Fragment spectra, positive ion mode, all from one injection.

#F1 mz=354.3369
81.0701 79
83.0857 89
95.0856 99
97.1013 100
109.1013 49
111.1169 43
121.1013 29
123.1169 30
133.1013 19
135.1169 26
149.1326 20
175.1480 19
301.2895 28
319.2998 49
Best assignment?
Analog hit: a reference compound | NCCCCCCCCCCCCCCCC(=O)C1CCCCC1 | [M+H]+ | delta +15.9949 | +O. (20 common, 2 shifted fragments) So [M+H]+ of C22H43NO2. The formula is firmer than the structure. Eluted at 11.3 min.
Assigned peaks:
- 319.2998 = C22H39O+
- 149.1326 = C11H17+
- 135.1169 = C10H15+
- 123.1169 = C9H15+
- 121.1013 = C9H13+
- 111.1169 = C8H15+
- 109.1013 = C8H13+
- 97.1013 = C7H13+
- 95.0856 = C7H11+
- 83.0857 = C6H11+
- 81.0701 = C6H9+

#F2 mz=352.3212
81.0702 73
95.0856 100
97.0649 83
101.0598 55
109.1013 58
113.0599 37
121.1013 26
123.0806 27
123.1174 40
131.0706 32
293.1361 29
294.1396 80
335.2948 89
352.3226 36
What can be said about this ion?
Ion formula C22H42NO2+; adduct and structure open. (p = 1.00). Eluted at 11.0 min.
Assigned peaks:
- 352.3226 = C22H42NO2+ (precursor)
- 335.2948 = C22H39O2+
- 123.1174 = C9H15+
- 121.1013 = C9H13+
- 113.0599 = C6H9O2+
- 109.1013 = C8H13+
- 101.0598 = C5H9O2+
- 97.0649 = C6H9O+
- 95.0856 = C7H11+
- 81.0702 = C6H9+

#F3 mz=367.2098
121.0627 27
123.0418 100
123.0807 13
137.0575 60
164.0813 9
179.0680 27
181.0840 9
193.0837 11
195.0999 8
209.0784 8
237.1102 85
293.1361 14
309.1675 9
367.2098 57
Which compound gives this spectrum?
C18H32NaO6+; most likely C18H32O6 as [M+Na]+. No structure assigned. (p = 0.95). Eluted at 9.6 min.
Assigned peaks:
- 367.2098 = C18H32NaO6+ (precursor)
- 309.1675 = C15H26NaO5+
- 293.1361 = C14H22NaO5+
- 237.1102 = C11H18NaO4+
- 209.0784 = C9H14NaO4+
- 195.0999 = C9H16NaO3+
- 193.0837 = C9H14NaO3+
- 181.0840 = C8H14NaO3+
- 179.0680 = C8H12NaO3+
- 137.0575 = C6H10NaO2+
- 121.0627 = C6H10NaO+

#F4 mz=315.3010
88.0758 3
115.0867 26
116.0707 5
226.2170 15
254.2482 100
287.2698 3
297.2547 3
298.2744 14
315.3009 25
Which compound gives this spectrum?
C18H39N2O2+; most likely C18H38N2O2 as [M+H]+. No structure assigned. (p = 0.80). Eluted at 9.5 min.
Assigned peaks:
- 315.3009 = C18H39N2O2+ (precursor)
- 298.2744 = C18H36NO2+
- 254.2482 = C16H32NO+
- 226.2170 = C14H28NO+
- 116.0707 = C5H10NO2+
- 115.0867 = C5H11N2O+

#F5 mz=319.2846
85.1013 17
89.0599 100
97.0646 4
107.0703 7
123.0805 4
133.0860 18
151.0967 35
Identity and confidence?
Tentative: Triethylene Glycol Monododecyl Ether (C18H38O4, [M+H]+), CCCCCCCCCCCCOCCOCCOCCO, or a close isomer. The spectrum does not place double bonds or branches. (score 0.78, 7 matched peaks). Eluted at 10.9 min.
Assigned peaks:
- 151.0967 = C6H15O4+
- 107.0703 = C4H11O3+
- 85.1013 = C6H13+

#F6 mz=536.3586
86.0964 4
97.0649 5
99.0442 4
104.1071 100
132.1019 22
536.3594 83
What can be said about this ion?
Precursor ion composition C30H50NO7+; no structure assigned. Eluted at 9.9 min.
Assigned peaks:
- 536.3594 = C30H50NO7+ (precursor)
- 132.1019 = C6H14NO2+
- 104.1071 = C5H14NO+
- 99.0442 = C5H7O2+
- 97.0649 = C6H9O+
- 86.0964 = C5H12N+

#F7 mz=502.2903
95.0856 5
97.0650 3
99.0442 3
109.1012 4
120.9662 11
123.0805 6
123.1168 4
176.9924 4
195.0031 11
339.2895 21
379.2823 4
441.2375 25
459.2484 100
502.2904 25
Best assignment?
Lipid LPE 18:1 (C23H46NO7P, [M+Na]+), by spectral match. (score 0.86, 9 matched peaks). Eluted at 10.3 min.
Assigned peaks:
- 502.2904 = C23H46NNaO7P+ (precursor)
- 459.2484 = C21H41NaO7P+
- 441.2375 = C21H39NaO6P+
- 379.2823 = C21H40NaO4+
- 339.2895 = C21H39O3+
- 195.0031 = C3H9NaO6P+
- 176.9924 = C3H7NaO5P+

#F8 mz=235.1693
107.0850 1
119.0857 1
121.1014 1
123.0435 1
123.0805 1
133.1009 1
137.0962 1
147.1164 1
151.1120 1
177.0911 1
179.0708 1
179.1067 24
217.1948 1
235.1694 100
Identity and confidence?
Best structure, with high confidence: 3,5-Ditert-butyl-4-hydroxybenzaldehyde, CC(C)(C)c1cc(C=O)cc(C(C)(C)C)c1O (C15H22O2, [M+H]+). Class: Organooxygen compounds. (p = 0.93). Eluted at 10.3 min.
Structure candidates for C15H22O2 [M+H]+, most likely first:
- 0.93 3,5-Ditert-butyl-4-hydroxybenzaldehyde, CC(C)(C)c1cc(C=O)cc(C(C)(C)C)c1O
- 0.03 3,5-Di-tert-butylsalicylaldehyde, CC(C)(C)c1cc(C=O)c(O)c(C(C)(C)C)c1
- 0.04 not listed
Assigned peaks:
- 235.1694 = C15H23O2+ (precursor)
- 179.1067 = C11H15O2+ (*c1cc(C=O)cc(C(C)(C)C)c1O)
- 177.0911 = C11H13O2+ (*c1cc(C=O)cc(C(C)(C)C)c1O)
- 137.0962 = C9H13O+
- 133.1009 = C10H13+
- 119.0857 = C9H11+
- 107.0850 = C8H11+

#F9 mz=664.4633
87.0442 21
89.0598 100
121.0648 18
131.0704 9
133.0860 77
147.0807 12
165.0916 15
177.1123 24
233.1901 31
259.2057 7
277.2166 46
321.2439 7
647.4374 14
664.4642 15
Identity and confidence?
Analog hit: Nonoxynol-9 | CCCCCCCCCc1ccc(OCCOCCOCCOCCOCCOCCOCCOCCOCCO)cc1 | [M+NH4]+ | delta +30.0106 | +CH2O. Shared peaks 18, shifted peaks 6. Likely C34H62O11, observed as [M+NH4]+. Treat the relationship as a lead only. Eluted at 10.4 min.
Assigned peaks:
- 664.4642 = C34H66NO11+ (precursor)
- 647.4374 = C34H63O11+
- 321.2439 = C20H33O3+
- 277.2166 = C18H29O2+
- 177.1123 = C8H17O4+
- 165.0916 = C10H13O2+
- 147.0807 = C10H11O+
- 133.0860 = C6H13O3+
- 131.0704 = C6H11O3+
- 121.0648 = C8H9O+
- 89.0598 = C4H9O2+
- 87.0442 = C4H7O2+

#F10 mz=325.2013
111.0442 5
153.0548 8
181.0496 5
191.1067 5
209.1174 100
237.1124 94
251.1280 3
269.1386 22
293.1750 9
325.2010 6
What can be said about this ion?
Tentative composition C18H29O5+. (p = 0.84). Eluted at 10.1 min.
Assigned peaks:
- 325.2010 = C18H29O5+ (precursor)
- 293.1750 = C17H25O4+
- 269.1386 = C14H21O5+
- 237.1124 = C13H17O4+
- 209.1174 = C12H17O3+
- 191.1067 = C12H15O2+
- 181.0496 = C9H9O4+
- 153.0548 = C8H9O3+
- 111.0442 = C6H7O2+

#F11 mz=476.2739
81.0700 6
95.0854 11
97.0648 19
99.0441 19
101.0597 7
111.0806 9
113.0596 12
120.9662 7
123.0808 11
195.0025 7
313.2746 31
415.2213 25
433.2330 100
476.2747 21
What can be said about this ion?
Level 3: C21H44NO7P | [M+Na]+ | LPE 16:0 or isomer. The spectrum gives chain length, not branching or attachment site. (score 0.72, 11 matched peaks). Eluted at 10.2 min.
Assigned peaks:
- 476.2747 = C21H44NNaO7P+ (precursor)
- 433.2330 = C19H39NaO7P+
- 415.2213 = C19H37NaO6P+
- 313.2746 = C19H37O3+
- 195.0025 = C3H9NaO6P+
- 95.0854 = C7H11+
- 81.0700 = C6H9+

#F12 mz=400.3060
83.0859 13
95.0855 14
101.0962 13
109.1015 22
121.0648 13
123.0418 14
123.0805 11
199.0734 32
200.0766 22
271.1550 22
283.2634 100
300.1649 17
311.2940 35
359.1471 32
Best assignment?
C22H42NO5+; most likely C22H38O5 as [M+NH4]+. No structure assigned. (p = 0.91). Eluted at 10.5 min.
Assigned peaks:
- 311.2940 = C20H39O2+
- 283.2634 = C18H35O2+
- 271.1550 = C14H23O5+
- 121.0648 = C8H9O+
- 109.1015 = C8H13+
- 101.0962 = C6H13O+
- 95.0855 = C7H11+
- 83.0859 = C6H11+

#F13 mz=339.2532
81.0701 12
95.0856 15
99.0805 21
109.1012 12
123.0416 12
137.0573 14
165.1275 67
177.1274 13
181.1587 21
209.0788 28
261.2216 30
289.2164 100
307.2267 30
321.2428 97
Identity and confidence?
Ion formula C20H35O4+; adduct and structure open. (p = 1.00). Eluted at 10.7 min.
Assigned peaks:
- 321.2428 = C20H33O3+
- 307.2267 = C19H31O3+
- 289.2164 = C19H29O2+
- 261.2216 = C18H29O+
- 181.1587 = C12H21O+
- 177.1274 = C12H17O+
- 165.1275 = C11H17O+
- 109.1012 = C8H13+
- 99.0805 = C6H11O+
- 95.0856 = C7H11+
- 81.0701 = C6H9+

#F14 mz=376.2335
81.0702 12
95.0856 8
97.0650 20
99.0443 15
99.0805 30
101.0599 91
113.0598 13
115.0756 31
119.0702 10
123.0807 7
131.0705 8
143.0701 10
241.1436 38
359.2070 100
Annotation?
C18H34NO7+; most likely C18H30O7 as [M+NH4]+. No structure assigned. (p = 0.99). Eluted at 10.0 min.
Assigned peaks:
- 359.2070 = C18H31O7+
- 241.1436 = C13H21O4+
- 143.0701 = C7H11O3+
- 131.0705 = C6H11O3+
- 119.0702 = C5H11O3+
- 115.0756 = C6H11O2+
- 113.0598 = C6H9O2+
- 101.0599 = C5H9O2+
- 99.0805 = C6H11O+
- 99.0443 = C5H7O2+
- 97.0650 = C6H9O+
- 95.0856 = C7H11+
- 81.0702 = C6H9+

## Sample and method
Organism listed for the study: Coral
Acquired on: Q Exactive
Study: Coral Organelles
